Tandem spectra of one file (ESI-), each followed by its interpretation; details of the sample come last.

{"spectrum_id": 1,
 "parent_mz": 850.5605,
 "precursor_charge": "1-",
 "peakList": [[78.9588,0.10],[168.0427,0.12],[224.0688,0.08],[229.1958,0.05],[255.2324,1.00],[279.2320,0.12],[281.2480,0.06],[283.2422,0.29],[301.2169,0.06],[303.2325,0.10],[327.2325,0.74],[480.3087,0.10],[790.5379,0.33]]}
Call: [M+HCOO]- of PC 16:0_22:6, C46H80NO8P (rule-based lipid annotation). Chain lengths come from the fragments; sn-positions and double-bond positions are open. RT = 632 s CE 35.
Fragment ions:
m/z 480.3087 C30H42NO4-
m/z 283.2422 C21H31-
m/z 281.2480 C18H33O2-
m/z 279.2320 C18H31O2-
m/z 255.2324 C16H31O2-
m/z 229.1958 C17H25-
m/z 224.0688 C7H15NO5P-
m/z 168.0427 C4H11NO4P-
m/z 78.9588 O3P-

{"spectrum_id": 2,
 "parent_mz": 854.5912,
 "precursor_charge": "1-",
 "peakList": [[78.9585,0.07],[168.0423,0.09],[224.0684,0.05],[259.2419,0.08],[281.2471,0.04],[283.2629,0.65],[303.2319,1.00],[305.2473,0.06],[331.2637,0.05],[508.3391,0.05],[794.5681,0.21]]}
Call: Lipid: PC 18:0_20:4 (C46H84NO8P, [M+HCOO]-). Chain lengths come from the fragments; sn-positions and double-bond positions are open. RT = 632 s CE 35.
Fragment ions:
m/z 794.5681 C45H81NO8P- (loss of C2H4O2)
m/z 508.3391 C25H51NO7P-
m/z 305.2473 C20H33O2-
m/z 303.2319 C20H31O2-
m/z 283.2629 C18H35O2-
m/z 281.2471 C18H33O2-
m/z 259.2419 C19H31-
m/z 224.0684 C7H15NO5P-
m/z 168.0423 C4H11NO4P-
m/z 78.9585 O3P-

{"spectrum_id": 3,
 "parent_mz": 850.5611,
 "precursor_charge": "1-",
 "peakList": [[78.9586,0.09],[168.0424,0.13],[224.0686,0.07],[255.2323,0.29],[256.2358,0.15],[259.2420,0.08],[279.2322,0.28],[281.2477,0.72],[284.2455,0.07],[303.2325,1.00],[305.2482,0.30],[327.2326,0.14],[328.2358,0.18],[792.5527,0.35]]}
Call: Ion C47H81NO10P-, likely [M+HCOO]- of C46H80NO8P; structure open. Likely class: Glycerophospholipids. (p = 0.97). RT = 633 s CE 35.
Fragment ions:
m/z 792.5527 C45H79NO8P- (loss of C2H2O2)
m/z 281.2477 C18H33O2-
m/z 279.2322 C18H31O2-
m/z 259.2420 C19H31-
m/z 255.2323 C16H31O2-
m/z 224.0686 C7H15NO5P-
m/z 168.0424 C4H11NO4P-
m/z 78.9586 O3P-

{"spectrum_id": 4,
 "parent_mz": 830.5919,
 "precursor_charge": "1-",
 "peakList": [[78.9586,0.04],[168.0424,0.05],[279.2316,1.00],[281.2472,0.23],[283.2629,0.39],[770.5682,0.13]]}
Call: PC 36:2, C44H84NO8P, [M+HCOO]-; phosphatidylcholine by its class-specific fragments. Only the total of carbons and double bonds is known. RT = 634 s CE 35.
Fragment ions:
m/z 770.5682 C43H81NO8P- (loss of C2H4O2)
m/z 283.2629 C18H35O2-
m/z 281.2472 C18H33O2-
m/z 279.2316 C18H31O2-
m/z 168.0424 C4H11NO4P-

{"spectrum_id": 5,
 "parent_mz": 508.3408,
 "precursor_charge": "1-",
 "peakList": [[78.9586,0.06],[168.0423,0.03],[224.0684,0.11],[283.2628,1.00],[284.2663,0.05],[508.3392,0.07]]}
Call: Composition C25H51NO7P-; not identified further. Likely class: Glycerophospholipids. (p = 1.00). RT = 634 s CE 35.
Fragment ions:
m/z 508.3392 C25H51NO7P- (precursor)
m/z 283.2628 C18H35O2-
m/z 224.0684 C7H15NO5P-
m/z 78.9586 O3P-

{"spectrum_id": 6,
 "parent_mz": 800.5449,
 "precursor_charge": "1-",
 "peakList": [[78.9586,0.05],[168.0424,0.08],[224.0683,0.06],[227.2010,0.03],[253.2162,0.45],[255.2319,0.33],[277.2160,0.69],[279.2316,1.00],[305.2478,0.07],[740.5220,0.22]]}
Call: Lipid: PC 34:3 (C42H78NO8P, [M+HCOO]-). Sum composition; the individual chains are not resolved. RT = 635 s CE 35.
Fragment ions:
m/z 305.2478 C20H33O2-
m/z 279.2316 C18H31O2-
m/z 277.2160 C18H29O2-
m/z 255.2319 C16H31O2-
m/z 253.2162 C16H29O2-
m/z 224.0683 C7H15NO5P-
m/z 168.0424 C4H11NO4P-
m/z 78.9586 O3P-

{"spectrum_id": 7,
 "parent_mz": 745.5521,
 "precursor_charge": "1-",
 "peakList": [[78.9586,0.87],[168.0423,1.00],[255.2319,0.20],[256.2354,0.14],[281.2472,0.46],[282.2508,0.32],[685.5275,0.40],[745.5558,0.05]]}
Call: Fragments are those of a sphingomyelin. Mass fits SM 34:2;O2, C39H77N2O6P, as [M+HCOO]-. RT = 635 s CE 35.
Fragment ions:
m/z 281.2472 C18H33O2-
m/z 255.2319 C16H31O2-
m/z 168.0423 C4H11NO4P-
m/z 78.9586 O3P-

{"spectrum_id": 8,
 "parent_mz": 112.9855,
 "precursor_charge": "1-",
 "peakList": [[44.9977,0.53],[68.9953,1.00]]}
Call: Composition C2F3O2-; not identified further. Likely class: Carboxylic acids and derivatives. Possibly formed in the source. (p = 0.98). RT = 635 s CE 35.
Fragment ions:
m/z 68.9953 CF3- (loss of CO2)

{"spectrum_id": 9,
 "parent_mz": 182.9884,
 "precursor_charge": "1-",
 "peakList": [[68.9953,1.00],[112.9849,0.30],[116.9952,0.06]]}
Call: Composition C3HF6O2-; not identified further. Likely class: Organooxygen compounds. (p = 0.92). RT = 635 s CE 35.
Fragment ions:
m/z 112.9849 C2F3O2- (loss of CHF3)
m/z 68.9953 CF3- (loss of C2HF3O2)

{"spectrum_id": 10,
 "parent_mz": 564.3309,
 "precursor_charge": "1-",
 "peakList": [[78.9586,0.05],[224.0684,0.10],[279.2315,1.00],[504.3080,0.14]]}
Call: Lipid: LPC 18:2 (C26H50NO7P, [M+HCOO]-). RT = 636 s CE 35.
Fragment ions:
m/z 504.3080 C25H47NO7P- (loss of C2H4O2)
m/z 279.2315 C18H31O2-
m/z 224.0684 C7H15NO5P-
m/z 78.9586 O3P-

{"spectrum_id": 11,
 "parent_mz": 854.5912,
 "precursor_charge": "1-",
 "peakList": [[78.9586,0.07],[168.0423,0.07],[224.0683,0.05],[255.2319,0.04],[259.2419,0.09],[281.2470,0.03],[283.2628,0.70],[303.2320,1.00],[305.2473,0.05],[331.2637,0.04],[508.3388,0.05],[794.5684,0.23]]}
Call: PC 18:0_20:4, C46H84NO8P, [M+HCOO]-; phosphatidylcholine by its class-specific fragments. RT = 636 s CE 35.
Fragment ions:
m/z 794.5684 C45H81NO8P- (loss of C2H4O2)
m/z 508.3388 C25H51NO7P-
m/z 305.2473 C20H33O2-
m/z 303.2320 C20H31O2-
m/z 283.2628 C18H35O2-
m/z 259.2419 C19H31-
m/z 255.2319 C16H31O2-
m/z 224.0683 C7H15NO5P-
m/z 168.0423 C4H11NO4P-
m/z 78.9586 O3P-

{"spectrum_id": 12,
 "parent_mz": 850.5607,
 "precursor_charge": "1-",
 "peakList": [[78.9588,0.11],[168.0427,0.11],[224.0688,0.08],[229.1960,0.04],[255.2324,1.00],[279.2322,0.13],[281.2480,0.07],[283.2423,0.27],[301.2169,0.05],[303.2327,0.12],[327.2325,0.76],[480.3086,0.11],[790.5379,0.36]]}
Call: [M+HCOO]- of PC 16:0_22:6, C46H80NO8P (rule-based lipid annotation). Chain lengths come from the fragments; sn-positions and double-bond positions are open. RT = 636 s CE 35.
Fragment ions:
m/z 480.3086 C30H42NO4-
m/z 283.2423 C21H31-
m/z 281.2480 C18H33O2-
m/z 279.2322 C18H31O2-
m/z 255.2324 C16H31O2-
m/z 229.1960 C17H25-
m/z 224.0688 C7H15NO5P-
m/z 168.0427 C4H11NO4P-
m/z 78.9588 O3P-

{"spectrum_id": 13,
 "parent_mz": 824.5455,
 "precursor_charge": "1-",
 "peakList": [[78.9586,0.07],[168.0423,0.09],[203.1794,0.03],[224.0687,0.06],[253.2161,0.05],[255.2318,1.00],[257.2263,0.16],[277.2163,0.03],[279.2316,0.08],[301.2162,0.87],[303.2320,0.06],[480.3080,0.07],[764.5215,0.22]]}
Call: Head-group and chain ions give phosphatidylcholine: PC 16:0_20:5, C44H78NO8P, [M+HCOO]-. RT = 636 s CE 35.
Fragment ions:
m/z 764.5215 C43H75NO8P- (loss of C2H4O2)
m/z 480.3080 C23H47NO7P-
m/z 303.2320 C20H31O2-
m/z 301.2162 C20H29O2-
m/z 279.2316 C18H31O2-
m/z 257.2263 C19H29-
m/z 255.2318 C16H31O2-
m/z 253.2161 C16H29O2-
m/z 224.0687 C7H15NO5P-
m/z 168.0423 C4H11NO4P-
m/z 78.9586 O3P-

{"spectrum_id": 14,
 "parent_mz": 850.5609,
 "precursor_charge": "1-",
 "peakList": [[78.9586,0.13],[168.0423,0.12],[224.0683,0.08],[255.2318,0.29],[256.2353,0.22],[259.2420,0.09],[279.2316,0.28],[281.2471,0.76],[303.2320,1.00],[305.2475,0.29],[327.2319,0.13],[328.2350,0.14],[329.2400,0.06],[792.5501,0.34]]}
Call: Ion C47H81NO10P-, likely [M+HCOO]- of C46H80NO8P; structure open. Likely class: Glycerophospholipids. (p = 0.97). RT = 637 s CE 35.
Fragment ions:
m/z 792.5501 C45H79NO8P- (loss of C2H2O2)
m/z 327.2319 C22H31O2-
m/z 305.2475 C20H33O2-
m/z 303.2320 C20H31O2-
m/z 281.2471 C18H33O2-
m/z 279.2316 C18H31O2-
m/z 259.2420 C19H31-
m/z 255.2318 C16H31O2-
m/z 224.0683 C7H15NO5P-
m/z 168.0423 C4H11NO4P-
m/z 78.9586 O3P-

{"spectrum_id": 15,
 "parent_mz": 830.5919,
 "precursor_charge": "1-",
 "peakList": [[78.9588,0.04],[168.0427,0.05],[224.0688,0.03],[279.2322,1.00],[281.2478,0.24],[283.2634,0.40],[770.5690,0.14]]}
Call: Level 3: PC 36:2 | C44H84NO8P | [M+HCOO]-. Sum composition; the individual chains are not resolved. RT = 637 s CE 35.
Fragment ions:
m/z 283.2634 C18H35O2-
m/z 281.2478 C18H33O2-
m/z 279.2322 C18H31O2-
m/z 168.0427 C4H11NO4P-
m/z 78.9588 O3P-

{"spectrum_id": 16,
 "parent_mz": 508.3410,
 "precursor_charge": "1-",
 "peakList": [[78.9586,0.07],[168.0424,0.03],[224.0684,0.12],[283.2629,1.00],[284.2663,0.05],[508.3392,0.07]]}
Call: Composition C25H51NO7P-; not identified further. Likely class: Glycerophospholipids. (p = 1.00). RT = 638 s CE 35.
Fragment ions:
m/z 508.3392 C25H51NO7P- (precursor)
m/z 283.2629 C18H35O2-
m/z 224.0684 C7H15NO5P-
m/z 78.9586 O3P-

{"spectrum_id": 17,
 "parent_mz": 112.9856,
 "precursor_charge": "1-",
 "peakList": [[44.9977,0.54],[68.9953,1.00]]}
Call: Composition C2F3O2-; not identified further. Likely class: Carboxylic acids and derivatives. Possibly formed in the source. (p = 0.98). RT = 638 s CE 35.
Fragment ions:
m/z 68.9953 CF3- (loss of CO2)

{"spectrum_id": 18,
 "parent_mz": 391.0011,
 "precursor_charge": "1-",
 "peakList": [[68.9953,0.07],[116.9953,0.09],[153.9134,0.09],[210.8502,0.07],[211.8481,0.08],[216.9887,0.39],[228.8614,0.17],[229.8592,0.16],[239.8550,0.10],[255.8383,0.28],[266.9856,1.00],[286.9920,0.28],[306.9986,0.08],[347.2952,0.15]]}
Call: No confident match or formula. RT = 639 s CE 35.

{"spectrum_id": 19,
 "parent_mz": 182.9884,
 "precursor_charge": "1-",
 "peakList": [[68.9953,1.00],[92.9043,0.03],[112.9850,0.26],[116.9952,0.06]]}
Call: Composition C3HF6O2-; not identified further. Likely class: Organooxygen compounds. (p = 0.92). RT = 639 s CE 35.
Fragment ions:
m/z 112.9850 C2F3O2- (loss of CHF3)
m/z 68.9953 CF3- (loss of C2HF3O2)

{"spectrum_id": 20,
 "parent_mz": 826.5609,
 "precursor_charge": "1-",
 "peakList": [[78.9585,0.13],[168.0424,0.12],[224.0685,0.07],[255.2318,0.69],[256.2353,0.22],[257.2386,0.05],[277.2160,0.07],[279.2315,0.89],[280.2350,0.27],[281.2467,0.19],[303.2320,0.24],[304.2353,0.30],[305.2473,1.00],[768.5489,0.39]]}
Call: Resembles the [M+HCOO]- spectrum of PC 36:3 (m/z 828.5760); the precursor differs by -H2. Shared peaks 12, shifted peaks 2. Formula C44H80NO8P, [M+HCOO]-. The formula is firmer than the structure. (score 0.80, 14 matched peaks). RT = 639 s CE 35.
Fragment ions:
m/z 768.5489 C43H79NO8P- (loss of C2H2O2)
m/z 305.2473 C20H33O2-
m/z 303.2320 C20H31O2-
m/z 281.2467 C18H33O2-
m/z 279.2315 C18H31O2-
m/z 277.2160 C18H29O2-
m/z 255.2318 C16H31O2-
m/z 224.0685 C7H15NO5P-
m/z 168.0424 C4H11NO4P-

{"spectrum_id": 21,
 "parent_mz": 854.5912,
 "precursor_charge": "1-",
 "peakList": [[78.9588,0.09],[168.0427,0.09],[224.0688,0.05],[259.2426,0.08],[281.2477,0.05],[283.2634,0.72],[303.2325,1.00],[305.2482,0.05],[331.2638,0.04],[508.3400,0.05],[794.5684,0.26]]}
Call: Lipid: PC 18:0_20:4 (C46H84NO8P, [M+HCOO]-). RT = 639 s CE 35.
Fragment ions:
m/z 794.5684 C45H81NO8P- (loss of C2H4O2)
m/z 283.2634 C18H35O2-
m/z 281.2477 C18H33O2-
m/z 259.2426 C19H31-
m/z 224.0688 C7H15NO5P-
m/z 168.0427 C4H11NO4P-
m/z 78.9588 O3P-

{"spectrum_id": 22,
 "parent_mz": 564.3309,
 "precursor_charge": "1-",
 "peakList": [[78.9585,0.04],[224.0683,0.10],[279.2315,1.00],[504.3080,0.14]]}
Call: [M+HCOO]- of LPC 18:2, C26H50NO7P (rule-based lipid annotation). RT = 639 s CE 35.
Fragment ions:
m/z 504.3080 C25H47NO7P- (loss of C2H4O2)
m/z 279.2315 C18H31O2-
m/z 224.0683 C7H15NO5P-
m/z 78.9585 O3P-

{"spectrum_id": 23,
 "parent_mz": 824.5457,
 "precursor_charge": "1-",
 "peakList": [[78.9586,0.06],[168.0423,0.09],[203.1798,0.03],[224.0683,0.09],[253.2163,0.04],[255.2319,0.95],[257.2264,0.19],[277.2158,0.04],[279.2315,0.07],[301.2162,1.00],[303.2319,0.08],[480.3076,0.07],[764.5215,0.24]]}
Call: phosphatidylcholine; PC 16:0_20:5; C44H78NO8P; [M+HCOO]-. Chain lengths come from the fragments; sn-positions and double-bond positions are open. RT = 640 s CE 35.
Fragment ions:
m/z 764.5215 C43H75NO8P- (loss of C2H4O2)
m/z 480.3076 C23H47NO7P-
m/z 303.2319 C20H31O2-
m/z 301.2162 C20H29O2-
m/z 279.2315 C18H31O2-
m/z 257.2264 C19H29-
m/z 255.2319 C16H31O2-
m/z 253.2163 C16H29O2-
m/z 224.0683 C7H15NO5P-
m/z 168.0423 C4H11NO4P-
m/z 78.9586 O3P-

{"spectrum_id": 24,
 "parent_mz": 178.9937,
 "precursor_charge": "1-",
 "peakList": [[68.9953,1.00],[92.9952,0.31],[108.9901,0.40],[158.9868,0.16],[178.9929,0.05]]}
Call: Composition C4HF6O-; not identified further. (p = 0.98). RT = 640 s CE 35.
Fragment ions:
m/z 178.9929 C4HF6O- (precursor)
m/z 158.9868 C4F5O- (loss of HF)
m/z 108.9901 C3F3O- (loss of CHF3)
m/z 92.9952 C3F3- (loss of CHF3O)
m/z 68.9953 CF3- (loss of C3HF3O)

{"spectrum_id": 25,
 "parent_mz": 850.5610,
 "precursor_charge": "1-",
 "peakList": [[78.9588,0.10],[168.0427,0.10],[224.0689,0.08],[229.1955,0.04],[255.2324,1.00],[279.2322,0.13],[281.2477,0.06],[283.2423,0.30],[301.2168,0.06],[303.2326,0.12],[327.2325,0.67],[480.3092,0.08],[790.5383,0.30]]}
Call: Lipid: PC 16:0_22:6 (C46H80NO8P, [M+HCOO]-). RT = 640 s CE 35.
Fragment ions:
m/z 480.3092 C30H42NO4-
m/z 283.2423 C21H31-
m/z 281.2477 C18H33O2-
m/z 279.2322 C18H31O2-
m/z 255.2324 C16H31O2-
m/z 229.1955 C17H25-
m/z 224.0689 C7H15NO5P-
m/z 168.0427 C4H11NO4P-
m/z 78.9588 O3P-

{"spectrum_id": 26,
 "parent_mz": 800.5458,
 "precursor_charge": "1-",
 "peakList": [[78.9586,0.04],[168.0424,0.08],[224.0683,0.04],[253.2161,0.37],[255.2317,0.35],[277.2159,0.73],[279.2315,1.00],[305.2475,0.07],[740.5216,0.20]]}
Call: [M+HCOO]- of PC 34:3, C42H78NO8P (rule-based lipid annotation). RT = 641 s CE 35.
Fragment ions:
m/z 740.5216 C41H75NO8P- (loss of C2H4O2)
m/z 305.2475 C20H33O2-
m/z 279.2315 C18H31O2-
m/z 277.2159 C18H29O2-
m/z 255.2317 C16H31O2-
m/z 253.2161 C16H29O2-
m/z 168.0424 C4H11NO4P-
m/z 78.9586 O3P-

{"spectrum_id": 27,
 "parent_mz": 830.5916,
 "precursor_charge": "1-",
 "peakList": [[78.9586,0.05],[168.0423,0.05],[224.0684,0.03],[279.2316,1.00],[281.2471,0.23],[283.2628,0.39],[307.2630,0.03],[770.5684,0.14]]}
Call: phosphatidylcholine; PC 36:2; C44H84NO8P; [M+HCOO]-. RT = 641 s CE 35.
Fragment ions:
m/z 770.5684 C43H81NO8P- (loss of C2H4O2)
m/z 283.2628 C18H35O2-
m/z 281.2471 C18H33O2-
m/z 279.2316 C18H31O2-
m/z 168.0423 C4H11NO4P-
m/z 78.9586 O3P-

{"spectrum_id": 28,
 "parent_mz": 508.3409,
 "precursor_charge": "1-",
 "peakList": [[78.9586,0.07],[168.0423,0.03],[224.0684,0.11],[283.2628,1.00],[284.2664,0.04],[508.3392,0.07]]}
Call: Composition C25H51NO7P-; not identified further. Likely class: Glycerophospholipids. (p = 1.00). RT = 641 s CE 35.
Fragment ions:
m/z 508.3392 C25H51NO7P- (precursor)
m/z 283.2628 C18H35O2-
m/z 224.0684 C7H15NO5P-
m/z 78.9586 O3P-

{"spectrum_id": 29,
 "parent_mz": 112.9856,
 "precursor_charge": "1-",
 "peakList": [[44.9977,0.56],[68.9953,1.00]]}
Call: Composition C2F3O2-; not identified further. Likely class: Carboxylic acids and derivatives. Possibly formed in the source. (p = 0.98). RT = 642 s CE 35.
Fragment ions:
m/z 68.9953 CF3- (loss of CO2)

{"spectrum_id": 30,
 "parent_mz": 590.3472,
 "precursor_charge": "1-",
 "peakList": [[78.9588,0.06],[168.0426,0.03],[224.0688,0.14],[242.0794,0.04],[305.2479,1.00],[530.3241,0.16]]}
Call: Fragments are those of a lysophosphatidylcholine. Mass fits LPC 20:3, C28H52NO7P, as [M+HCOO]-. RT = 642 s CE 35.
Fragment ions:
m/z 305.2479 C20H33O2-
m/z 224.0688 C7H15NO5P-
m/z 78.9588 O3P-

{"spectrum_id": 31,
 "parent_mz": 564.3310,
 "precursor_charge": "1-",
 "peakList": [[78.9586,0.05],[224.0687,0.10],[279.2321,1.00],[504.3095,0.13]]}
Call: [M+HCOO]- of LPC 18:2, C26H50NO7P (rule-based lipid annotation). The chain is known only by its carbons and double bonds. RT = 642 s CE 35.
Fragment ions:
m/z 279.2321 C18H31O2-
m/z 224.0687 C7H15NO5P-
m/z 78.9586 O3P-

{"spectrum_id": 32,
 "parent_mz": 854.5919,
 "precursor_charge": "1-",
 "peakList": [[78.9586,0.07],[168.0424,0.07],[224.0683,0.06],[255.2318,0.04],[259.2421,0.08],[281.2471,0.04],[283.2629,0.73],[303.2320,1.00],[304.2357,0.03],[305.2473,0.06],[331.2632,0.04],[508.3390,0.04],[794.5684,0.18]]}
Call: phosphatidylcholine; PC 18:0_20:4; C46H84NO8P; [M+HCOO]-. RT = 642 s CE 35.
Fragment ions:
m/z 794.5684 C45H81NO8P- (loss of C2H4O2)
m/z 508.3390 C25H51NO7P-
m/z 331.2632 C22H35O2-
m/z 305.2473 C20H33O2-
m/z 303.2320 C20H31O2-
m/z 283.2629 C18H35O2-
m/z 259.2421 C19H31-
m/z 224.0683 C7H15NO5P-
m/z 168.0424 C4H11NO4P-
m/z 78.9586 O3P-

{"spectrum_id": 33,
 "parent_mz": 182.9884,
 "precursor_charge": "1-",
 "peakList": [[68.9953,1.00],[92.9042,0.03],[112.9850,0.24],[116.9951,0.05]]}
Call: Composition C3HF6O2-; not identified further. Likely class: Organooxygen compounds. (p = 0.92). RT = 643 s CE 35.
Fragment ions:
m/z 112.9850 C2F3O2- (loss of CHF3)
m/z 68.9953 CF3- (loss of C2HF3O2)

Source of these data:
Sample origin: Homo sapiens
Mass spectrometer: Thermo Orbitrap Fusion Lumos Tribrid
Treatment: CD19 CAR T cell therapy
Method: reversed-phase negative
Clinical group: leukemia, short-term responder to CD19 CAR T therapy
Time: day 28 after CAR T infusion
Material: bone marrow serum
Run details: sample source: Bone marrow serum
Title: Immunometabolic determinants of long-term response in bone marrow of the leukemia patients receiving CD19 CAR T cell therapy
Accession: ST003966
